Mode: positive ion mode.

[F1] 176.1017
70.066 100 C4H8N+
82.065 5 C5H8N+
84.080 13 C5H10N+
86.061 6
98.061 11
113.070 50 C5H9N2O+
114.060 4
116.069 11
128.071 5
130.094 11
159.076 10 C6H11N2O3+
172.950 5
174.114 7
-> Best structure, with high confidence: Citrulline, NC(=O)NCCCC(N)C(=O)O (C6H13N3O3, [M+H]+). Class: Carboxylic acids and derivatives. Estimated probability 0.92. Eluted at 0.3 min.
Candidates for C6H13N3O3 [M+H]+, with the chance of each: Citrulline, NC(=O)NCCCC(N)C(=O)O: 0.92; other: 0.08

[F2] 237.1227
84.081 9 C5H10N+
103.052 10
110.071 6
120.080 100 C8H10N+
121.084 9
131.051 10
149.058 5 C9H9O2+
166.086 11 C9H12NO2+
183.914 7
234.949 17
-> Ion C12H17N2O3+, likely [M+H]+ of C12H16N2O3; structure open. Estimated probability 0.95. Eluted at 3.0 min.
Candidates for C12H16N2O3 [M+H]+, with the chance of each: 2-(ethylcarbamoylamino)-3-phenylpropanoic acid, CCNC(=O)NC(Cc1ccccc1)C(=O)O: 0.14; Ala-phe, CC(N)C(=O)NC(Cc1ccccc1)C(=O)O: 0.11; beta-Ala-Phe, NCCC(=O)NC(Cc1ccccc1)C(=O)O: 0.05; other: 0.70

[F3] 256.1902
93.069 5 C7H9+
94.067 3
96.079 3
102.092 3 C5H12NO+
110.068 3
120.081 5 C8H10N+
122.097 7 C8H12N+
123.043 3 C7H7O2+
135.117 4 C10H15+
152.108 3
191.112 3
202.158 3 C14H20N+
220.169 32 C14H22NO+
221.169 4
234.952 3
238.180 58 C14H24NO2+
239.182 7
256.190 100 C14H26NO3+ precursor
-> Ion C14H26NO3+, likely [M+H]+ of C14H25NO3; structure open. Estimated probability 0.91. Eluted at 3.6 min.

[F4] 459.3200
70.067 9
74.061 17
86.097 78 C5H12N+
93.071 6
110.070 13 C5H8N3+
120.080 11 C8H10N+
129.101 7 C6H13N2O+
132.100 15
136.075 8 C8H10NO+
156.085 6
159.089 10
180.103 6
187.143 36 C9H19N2O2+
199.180 100 C11H23N2O+
200.184 13
215.139 24 C10H19N2O3+
221.092 6 C11H13N2O3+
227.174 29 C12H23N2O2+
233.150 45 C13H19N3O+•
234.154 8
243.134 9 C11H19N2O4+
283.111 6
328.218 7
329.224 6
333.158 7
457.229 7
-> Ion C22H43N4O6+, likely [M+H]+ of C22H42N4O6; structure open. Estimated probability 0.97. Eluted at 4.3 min.

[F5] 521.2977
84.046 5
86.097 82 C5H12N+
87.101 6
102.055 14 C4H8NO2+
110.072 7
116.069 4
120.081 25 C8H10N+
124.075 3
129.101 4
136.074 7
156.074 4
157.061 3
159.088 4 C5H11N4O2+
165.056 4
166.086 51 C9H12NO2+
167.087 6
185.121 3
197.134 5
199.144 4 C10H19N2O2+
199.180 100 C11H23N2O+
200.184 13
205.096 3
215.138 37 C10H19N2O3+
227.175 56 C12H23N2O2+
228.179 10
231.112 28 C13H15N2O2+
243.134 30 C11H19N2O4+
244.135 4
271.061 4
277.117 91 C14H17N2O4+
278.123 14
295.129 12 C14H19N2O5+
312.122 3
356.220 8 C22H30NO3+
357.220 5
408.214 6 C25H30NO4+
-> Ion C26H41N4O7+, likely [M+H]+ of C26H40N4O7; structure open. Estimated probability 0.98. Eluted at 4.4 min.
Candidates for C26H40N4O7 [M+H]+, with the chance of each: CCC(C)C(N)C(=O)NC(C(=O)NC(CCC(=O)O)C(=O)NC(Cc1ccccc1)C(=O)O)C(C)CC (in silico): 0.11; CCC(C)C(N)C(=O)NC(CC(C)C)C(=O)NC(CCC(=O)O)C(=O)NC(Cc1ccccc1)C(=O)O (in silico): 0.04; CCC(C)C(NC(=O)C(N)CC(C)C)C(=O)NC(CCC(=O)O)C(=O)NC(Cc1ccccc1)C(=O)O (in silico): 0.04; other: 0.81

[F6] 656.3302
72.082 6
86.097 21
120.080 33 C8H10N+
121.082 7
130.063 7
136.074 11 C6H8N4+•
145.048 11
166.085 12 C9H12NO2+
180.100 6
187.106 11 C8H15N2O3+
187.143 47 C9H19N2O2+
188.144 9 C13H18N+
197.129 15
213.086 10 C9H13N2O4+
215.139 35 C10H19N2O3+
217.085 6 C13H13O3+
228.139 6 C15H18NO+
229.122 7 C15H17O2+
229.159 7 C16H21O+
249.122 56 C13H17N2O3+
250.128 8
261.160 12 C15H21N2O2+
277.117 100 C14H17N2O4+
278.121 6
279.169 18 C15H23N2O3+
280.170 15 C19H22NO+
334.140 8
360.153 38 C18H22N3O5+
361.159 14
378.164 50 C18H24N3O6+
379.168 18
445.245 10
473.240 16
474.232 6 C23H32N5O6+
491.247 9 C24H35N4O7+
654.294 6
-> Ion C33H46N5O9+, likely [M+H]+ of C33H45N5O9; structure open. Class: Carboxylic acids and derivatives. Estimated probability 0.97. Eluted at 4.6 min.
Candidates for C33H45N5O9 [M+H]+, with the chance of each: CCC(C)C(NC(=O)C(NC(=O)C(CCC(=O)O)NC(=O)C(N)Cc1ccccc1)C(C)O)C(=O)NC(Cc1ccccc1)C(=O)O (in silico): 0.12; CC(C)CC(NC(=O)C(NC(=O)C(CCC(=O)O)NC(=O)C(N)Cc1ccccc1)C(C)O)C(=O)NC(Cc1ccccc1)C(=O)O (in silico): 0.07; other: 0.81

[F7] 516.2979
126.021 100 C2H8NO3S+
133.099 6
135.116 5 C10H15+
145.100 6 C11H13+
147.116 14 C11H15+
159.116 20 C12H15+
161.132 24 C12H17+
173.131 11 C13H17+
175.112 6
175.148 13 C13H19+
177.127 9 C12H17O+
185.132 8 C14H17+
189.124 6
199.148 13 C15H19+
208.063 21 C7H14NO4S+
211.147 6 C16H19+
213.163 12 C16H21+
227.141 5 C16H19O+
227.179 7 C17H23+
241.161 8 C14H25OS+
288.126 7 C13H22NO4S+
300.127 12 C14H22NO4S+
302.139 6
309.257 8 C23H33+
314.145 7
319.243 22
320.243 6 C16H34NO5+
337.252 72 C24H33O+
338.256 23
355.264 28 C21H39O2S+
356.267 9
450.265 6 C25H40NO4S+
462.268 79 C26H40NO4S+
463.271 23
480.278 33 C26H42NO5S+
481.281 9
-> [M+H]+, C26H45NO7S, CC(CCC(=O)NCCS(=O)(=O)O)C1CCC2C3C(O)C(O)C4CC(O)CCC4(C)C3CCC12C, taurohyocholic acid [level 2]. Eluted at 4.7 min.

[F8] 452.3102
93.046 2
95.060 4 C5H7N2+
110.071 42 C5H8N3+
111.073 2
112.087 3 C5H10N3+
137.059 2 C8H9O2+
140.072 4
156.076 39 C6H10N3O2+
157.082 3
159.122 2
289.168 2
320.085 4
404.299 3
405.212 2
406.307 23 C23H40N3O3+
407.308 6
408.321 4 C23H42N3O3+
409.323 2
434.301 2 C24H40N3O4+
450.254 3
450.298 10
452.313 100 C24H42N3O5+ precursor
-> Ion C24H42N3O5+, likely [M+H]+ of C24H41N3O5; structure open. Class: Carboxylic acids and derivatives. Estimated probability 0.93. Eluted at 4.9 min.
Candidates for C24H41N3O5 [M+H]+, with the chance of each: O=C(O)CCCCCCCCCCCCCCCCC(=O)NC(Cc1cnc[nH]1)C(=O)O (in silico): 0.12; O=C(CCCCCCCC1OC1CCCCCCCCO)NC(Cc1cnc[nH]1)C(=O)O (in silico): 0.04; other: 0.84

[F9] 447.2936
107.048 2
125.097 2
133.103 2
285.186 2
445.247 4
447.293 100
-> Unknown. Eluted at 5.3 min.

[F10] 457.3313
93.070 32 C7H9+
95.086 54 C7H11+
105.070 26 C8H9+
107.085 54 C8H11+
109.101 44 C8H13+
119.085 60 C9H11+
121.101 48 C9H13+
133.100 79 C10H13+
135.117 39 C10H15+
145.100 65 C11H13+
147.116 82 C11H15+
149.132 49 C11H17+
159.116 64 C12H15+
161.132 73 C12H17+
163.148 54 C12H19+
171.116 37 C13H15+
173.131 73 C13H17+
175.147 72 C13H19+
177.162 37 C13H21+
185.131 37 C14H17+
187.147 83 C14H19+
189.163 100 C14H21+
199.147 38 C15H19+
201.162 53
203.142 24 C14H19O+
203.177 44
205.158 22 C14H21O+
207.172 29 C14H23O+
217.158 34 C15H21O+
227.179 26 C17H23+
233.152 50 C15H21O2+
245.153 25 C16H21O2+
273.184 34 C18H25O2+
291.195 33 C18H27O3+
421.308 21 C29H41O2+
439.322 41
-> Ion C29H45O4+, likely [M+H]+ of C29H44O4; structure open. Estimated probability 0.86. Eluted at 5.9 min.
Candidates for C29H44O4 [M+H]+, with the chance of each: 30-Norhederagenin, C=C1CCC2(C(=O)O)CCC3(C)C(=CCC4C5(C)CCC(O)C(C)(CO)C5CCC43C)C2C1: 0.17; other: 0.83

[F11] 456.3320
81.071 4
85.029 37
93.070 5 C7H9+
95.085 8 C7H11+
105.070 5 C8H9+
107.086 7 C8H11+
109.100 7 C8H13+
111.081 4 C7H11O+
119.085 8 C9H11+
121.101 17 C9H13+
133.100 9 C10H13+
135.117 17 C10H15+
144.101 10 C7H14NO2+
145.101 9 C11H13+
147.115 11 C11H15+
149.132 12 C11H17+
151.110 6
159.115 8
161.130 10
163.146 5
173.130 6
175.146 11
185.130 4
187.146 6
189.163 7 C14H21+
201.163 6 C15H21+
203.179 6 C15H23+
219.139 4
219.172 5
259.206 5
277.216 25 C18H29O2+
278.220 6
351.251 4 C21H35O4+
361.235 7 C22H33O4+
379.248 8 C22H35O5+
456.331 100 C25H46NO6+ precursor
-> acylcarnitine; CAR 18:2;O2; C25H45NO6; [M+H]+. The places of the oxygens and of any double bond are not determined. Eluted at 6.0 min.

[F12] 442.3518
81.070 9 C6H9+
83.087 7
85.029 52 C4H5O2+
95.085 8 C7H11+
107.086 6
109.100 11 C8H13+
111.056 4
121.101 11 C9H13+
133.100 6 C10H13+
135.117 8 C10H15+
144.100 16
145.101 6
147.117 5 C11H15+
149.133 5
151.111 5 C10H15O+
159.120 6
161.095 4 C11H13O+
161.133 13
163.148 9 C12H19+
171.116 5 C13H15+
173.128 6
175.151 8
189.164 6 C14H21+
203.180 7 C15H23+
249.185 6
263.237 5 C18H31O+
283.191 4
309.016 4
442.354 100 C25H48NO5+ precursor
-> CAR 18:1;O, C25H47NO5, [M+H]+; acylcarnitine by its class-specific fragments. Eluted at 6.1 min.

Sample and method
Source: Mus musculus
Mass spectrometer: maXis
Study design: Mouse samples analysed by C18 reversed-phase LC-MS/MS in 96-well plate format as part of a SEED project.
Preparation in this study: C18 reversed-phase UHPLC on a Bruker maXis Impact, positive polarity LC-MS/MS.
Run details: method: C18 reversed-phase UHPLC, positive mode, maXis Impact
Study: SEED - select analysis files
Tags: SEED
